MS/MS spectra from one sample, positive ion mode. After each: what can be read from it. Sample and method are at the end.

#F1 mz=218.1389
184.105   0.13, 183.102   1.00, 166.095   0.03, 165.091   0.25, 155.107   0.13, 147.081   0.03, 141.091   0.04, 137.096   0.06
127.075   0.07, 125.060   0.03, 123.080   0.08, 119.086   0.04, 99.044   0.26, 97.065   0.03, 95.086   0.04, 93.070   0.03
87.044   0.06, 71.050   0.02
Likely formula C10H16O4 ([M+NH4]+, ion C10H20NO4+). Retention time: 1.7 min.
Fragment ions: 87.044 C4H7O2+; 99.044 C5H7O2+; 123.080 C8H11O+ loss of C2H9NO3; 127.075 C7H11O2+ loss of C3H9NO2; 137.096 C9H13O+ loss of CH7NO3; 141.091 C8H13O2+ loss of C2H7NO2; 155.107 C9H15O2+ loss of CH5NO2; 165.091 C10H13O2+ loss of 2 H2O + NH3; 183.102 C10H15O3+ loss of H2O + NH3
Ranked candidates for C10H16O4 [M+NH4]+: 0.18 6,9-dioxo-decanoic acid, CC(=O)CCC(=O)CCCCC(=O)O; 0.82 other

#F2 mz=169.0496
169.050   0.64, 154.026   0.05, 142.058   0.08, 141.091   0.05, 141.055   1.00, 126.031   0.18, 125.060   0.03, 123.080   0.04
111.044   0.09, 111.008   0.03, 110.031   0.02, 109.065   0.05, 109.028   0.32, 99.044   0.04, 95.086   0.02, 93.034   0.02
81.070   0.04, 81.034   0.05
Ion formula C8H9O4+; adduct and structure open. Retention time: 1.7 min.
Fragment ions: 81.034 C5H5O+ loss of C3H4O3; 99.044 C5H7O2+ loss of C3H2O2; 109.028 C6H5O2+ loss of C2H4O2; 111.044 C6H7O2+ loss of C2H2O2; 126.031 C6H6O3+•; 141.055 C7H9O3+ loss of CO; 169.050 C8H9O4+ precursor

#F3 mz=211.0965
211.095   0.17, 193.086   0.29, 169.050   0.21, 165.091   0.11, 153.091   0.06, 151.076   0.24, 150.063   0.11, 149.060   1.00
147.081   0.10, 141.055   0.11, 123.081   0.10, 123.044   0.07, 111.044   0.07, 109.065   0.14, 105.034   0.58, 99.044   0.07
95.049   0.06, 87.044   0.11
Ion formula C11H15O4+; adduct and structure open. Likely class: Benzene and substituted derivatives. Retention time: 1.6 min.
Fragment ions: 87.044 C4H7O2+; 95.049 C6H7O+; 99.044 C5H7O2+; 105.034 C7H5O+; 109.065 C7H9O+; 111.044 C6H7O2+; 123.044 C7H7O2+ loss of C4H8O2; 123.081 C8H11O+ loss of C3H4O3; 141.055 C7H9O3+ loss of C4H6O; 147.081 C10H11O+ loss of CH2O2 + H2O; 149.060 C9H9O2+ loss of C2H6O2; 151.076 C9H11O2+ loss of C2H4O2; 153.091 C9H13O2+ loss of C2H2O2; 165.091 C10H13O2+ loss of CH2O2; 169.050 C8H9O4+ loss of C3H6; 193.086 C11H13O3+ loss of H2O; 211.095 C11H15O4+ precursor

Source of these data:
Source: Homo sapiens
Instrument: Q Exactive
Method: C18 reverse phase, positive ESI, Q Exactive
Extract: ethanol-water (9:1)
Material: feces
MassIVE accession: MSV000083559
